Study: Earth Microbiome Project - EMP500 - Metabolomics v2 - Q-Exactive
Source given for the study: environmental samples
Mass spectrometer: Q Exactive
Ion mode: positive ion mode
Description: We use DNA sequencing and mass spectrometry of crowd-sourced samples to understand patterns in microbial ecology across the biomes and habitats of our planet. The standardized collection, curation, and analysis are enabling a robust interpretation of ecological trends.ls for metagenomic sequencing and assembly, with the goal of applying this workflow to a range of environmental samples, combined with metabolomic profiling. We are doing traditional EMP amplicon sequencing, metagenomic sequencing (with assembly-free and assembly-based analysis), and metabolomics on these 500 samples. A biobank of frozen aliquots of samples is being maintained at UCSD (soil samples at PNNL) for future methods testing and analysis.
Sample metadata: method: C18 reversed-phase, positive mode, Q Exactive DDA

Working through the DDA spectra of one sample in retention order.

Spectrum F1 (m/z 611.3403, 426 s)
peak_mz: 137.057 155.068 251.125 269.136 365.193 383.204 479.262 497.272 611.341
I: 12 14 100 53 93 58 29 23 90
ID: Likely formula C30H52O11 ([M+Na]+, ion C30H52NaO11+). (p = 0.97).
Fragment ions: 137.057 C6H10NaO2+; 155.068 C6H12NaO3+; 251.125 C12H20NaO4+; 269.136 C12H22NaO5+; 365.193 C18H30NaO6+; 383.204 C18H32NaO7+; 479.262 C24H40NaO8+ (loss of C6H12O3); 497.272 C24H42NaO9+ (loss of C6H10O2); 611.341 C30H52NaO11+ (precursor)
Chance of each structure for C30H52O11 [M+Na]+: CCC(C)C(O)C(=O)OC(C(=O)OC(C(=O)OC(C(=O)OC(C(=O)O)C(C)CC)C(C)CC)C(C)CC)C(C)CC (in silico) (11%); none of these (89%)

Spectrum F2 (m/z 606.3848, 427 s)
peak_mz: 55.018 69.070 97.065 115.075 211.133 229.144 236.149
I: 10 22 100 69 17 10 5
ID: Likely formula C30H52O11 ([M+NH4]+, ion C30H56NO11+). (p = 0.98).
Fragment ions: 55.018 C3H3O+; 69.070 C5H9+; 97.065 C6H9O+; 115.075 C6H11O2+; 211.133 C12H19O3+; 229.144 C12H21O4+; 236.149 C10H22NO5+

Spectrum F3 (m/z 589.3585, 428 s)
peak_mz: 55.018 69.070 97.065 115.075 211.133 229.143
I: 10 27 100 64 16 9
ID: Composition C30H53O11+; not identified further. Another ion of the same compound would help confirm this. (p = 0.96).
Fragment ions: 55.018 C3H3O+; 69.070 C5H9+; 97.065 C6H9O+; 115.075 C6H11O2+; 211.133 C12H19O3+; 229.143 C12H21O4+

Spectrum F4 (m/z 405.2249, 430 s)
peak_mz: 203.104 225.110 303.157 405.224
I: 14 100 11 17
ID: Likely formula C21H34O6 ([M+Na]+, ion C21H34NaO6+). (p = 0.98).
Fragment ions: 203.104 C11H16NaO2+; 225.110 C10H18NaO4+ (loss of C11H16O2); 303.157 C16H24NaO4+ (loss of C5H10O2); 405.224 C21H34NaO6+ (precursor)

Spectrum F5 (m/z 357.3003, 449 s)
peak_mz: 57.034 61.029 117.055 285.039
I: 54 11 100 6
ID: Likely formula C21H40O4 ([M+H]+, ion C21H41O4+). (p = 0.82).
Fragment ions: 57.034 C3H5O+; 61.029 C2H5O2+; 117.055 C5H9O3+

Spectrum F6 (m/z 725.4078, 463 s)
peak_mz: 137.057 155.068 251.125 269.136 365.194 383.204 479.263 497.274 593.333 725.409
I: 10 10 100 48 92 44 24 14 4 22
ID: Likely formula C36H62O13 ([M+Na]+, ion C36H62NaO13+). (p = 0.98).
Fragment ions: 137.057 C6H10NaO2+; 155.068 C6H12NaO3+; 251.125 C12H20NaO4+; 269.136 C12H22NaO5+; 365.194 C18H30NaO6+; 383.204 C18H32NaO7+; 479.263 C26H39O8+; 497.274 C26H41O9+; 725.409 C36H62NaO13+ (precursor)

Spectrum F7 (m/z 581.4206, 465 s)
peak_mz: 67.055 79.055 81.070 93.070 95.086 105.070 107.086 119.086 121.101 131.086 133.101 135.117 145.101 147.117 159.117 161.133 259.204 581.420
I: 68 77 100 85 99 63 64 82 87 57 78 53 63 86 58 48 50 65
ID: Composition C37H57O5+; not identified further. (p = 0.99).
Fragment ions: 67.055 C5H7+; 79.055 C6H7+; 81.070 C6H9+; 93.070 C7H9+; 95.086 C7H11+; 105.070 C8H9+; 107.086 C8H11+; 119.086 C9H11+; 131.086 C10H11+; 145.101 C11H13+; 159.117 C12H15+; 161.133 C12H17+; 581.420 C37H57O5+ (precursor)

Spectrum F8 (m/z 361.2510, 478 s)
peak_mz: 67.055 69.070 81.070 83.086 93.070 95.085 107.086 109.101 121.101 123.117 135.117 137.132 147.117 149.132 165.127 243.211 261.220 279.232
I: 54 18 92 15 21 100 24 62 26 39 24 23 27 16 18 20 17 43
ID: Best formula C19H37O4P as [M+H]+; not identified further.
Fragment ions: 67.055 C5H7+; 69.070 C5H9+; 81.070 C6H9+; 83.086 C6H11+; 93.070 C7H9+; 95.085 C7H11+; 107.086 C8H11+; 109.101 C8H13+; 123.117 C9H15+; 137.132 C10H17+; 149.132 C11H17+; 165.127 C11H17O+ (loss of C8H21O3P); 243.211 C18H27+ (loss of CH11O4P)

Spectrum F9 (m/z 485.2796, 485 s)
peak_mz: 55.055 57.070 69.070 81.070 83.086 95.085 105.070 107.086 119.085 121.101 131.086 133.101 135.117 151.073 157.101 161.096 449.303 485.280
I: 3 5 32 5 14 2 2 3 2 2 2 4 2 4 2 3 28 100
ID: Likely formula C28H43ClO3 ([M+Na]+, ion C28H43ClNaO3+). (p = 0.97).
Fragment ions: 55.055 C4H7+; 57.070 C4H9+; 69.070 C5H9+; 81.070 C6H9+; 83.086 C6H11+; 95.085 C7H11+; 105.070 C8H9+; 107.086 C8H11+; 119.085 C9H11+; 131.086 C10H11+; 151.073 C7H12NaO2+; 157.101 C12H13+; 161.096 C11H13O+; 449.303 C28H42NaO3+ (loss of HCl); 485.280 C28H43ClNaO3+ (precursor)
Chance of each structure for C28H43ClO3 [M+Na]+: Yonarasterol G, CC(C)C(C)C=CC(C)C1CCC2C3CC(Cl)C4(O)CC=CC(=O)C4(C)C3C(O)CC12C (19%); none of these (81%)

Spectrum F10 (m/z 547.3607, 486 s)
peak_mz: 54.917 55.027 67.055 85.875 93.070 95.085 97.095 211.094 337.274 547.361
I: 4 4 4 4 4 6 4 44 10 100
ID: Likely formula C30H52O7 ([M+Na]+, ion C30H52NaO7+). (p = 0.93).
Fragment ions: 67.055 C5H7+; 93.070 C7H9+; 95.085 C7H11+; 211.094 C9H16NaO4+; 337.274 C21H37O3+; 547.361 C30H52NaO7+ (precursor)

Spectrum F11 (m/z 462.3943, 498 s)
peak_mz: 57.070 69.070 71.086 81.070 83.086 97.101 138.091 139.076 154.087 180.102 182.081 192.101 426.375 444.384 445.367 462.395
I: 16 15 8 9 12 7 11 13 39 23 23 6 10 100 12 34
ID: Composition C29H52NO3+; not identified further. (p = 0.92).
Fragment ions: 57.070 C4H9+; 69.070 C5H9+; 71.086 C5H11+; 81.070 C6H9+; 83.086 C6H11+; 97.101 C7H13+; 138.091 C8H12NO+; 139.076 C8H11O2+; 154.087 C8H12NO2+; 180.102 C10H14NO2+; 182.081 C9H12NO3+; 192.101 C11H14NO2+; 444.384 C29H50NO2+ (loss of H2O); 445.367 C29H49O3+ (loss of NH3); 462.395 C29H52NO3+ (precursor)

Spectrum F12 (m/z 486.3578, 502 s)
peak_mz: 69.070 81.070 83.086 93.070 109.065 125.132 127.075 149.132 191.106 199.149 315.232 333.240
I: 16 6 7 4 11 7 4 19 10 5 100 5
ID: Tentative composition C30H48NO4+. Another ion of the same compound would help confirm this. (p = 0.69).
Fragment ions: 69.070 C5H9+; 81.070 C6H9+; 83.086 C6H11+; 93.070 C7H9+; 109.065 C7H9O+; 125.132 C9H17+; 127.075 C7H11O2+; 149.132 C11H17+; 191.106 C12H15O2+; 199.149 C15H19+; 315.232 C21H31O2+ (loss of C9H17NO2)

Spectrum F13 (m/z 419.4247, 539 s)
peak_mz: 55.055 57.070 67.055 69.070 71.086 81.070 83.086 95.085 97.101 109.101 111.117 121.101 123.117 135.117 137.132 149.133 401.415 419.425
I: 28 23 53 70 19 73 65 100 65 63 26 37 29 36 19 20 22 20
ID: Composition C29H55O+; not identified further. (p = 0.92).
Fragment ions: 55.055 C4H7+; 57.070 C4H9+; 67.055 C5H7+; 69.070 C5H9+; 71.086 C5H11+; 81.070 C6H9+; 83.086 C6H11+; 95.085 C7H11+; 97.101 C7H13+; 109.101 C8H13+; 111.117 C8H15+; 123.117 C9H15+; 137.132 C10H17+; 149.133 C11H17+; 401.415 C29H53+ (loss of H2O); 419.425 C29H55O+ (precursor)

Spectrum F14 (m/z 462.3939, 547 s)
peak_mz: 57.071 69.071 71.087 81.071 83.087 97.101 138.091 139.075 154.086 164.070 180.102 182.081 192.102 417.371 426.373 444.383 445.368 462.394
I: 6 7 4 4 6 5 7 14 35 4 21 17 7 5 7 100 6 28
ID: Composition C29H52NO3+; not identified further. (p = 0.92).
Fragment ions: 97.101 C7H13+; 138.091 C8H12NO+; 139.075 C8H11O2+; 154.086 C8H12NO2+; 164.070 C9H10NO2+; 180.102 C10H14NO2+; 182.081 C9H12NO3+; 192.102 C11H14NO2+; 426.373 C29H48NO+ (loss of 2 H2O); 444.383 C29H50NO2+ (loss of H2O); 445.368 C29H49O3+ (loss of NH3); 462.394 C29H52NO3+ (precursor)
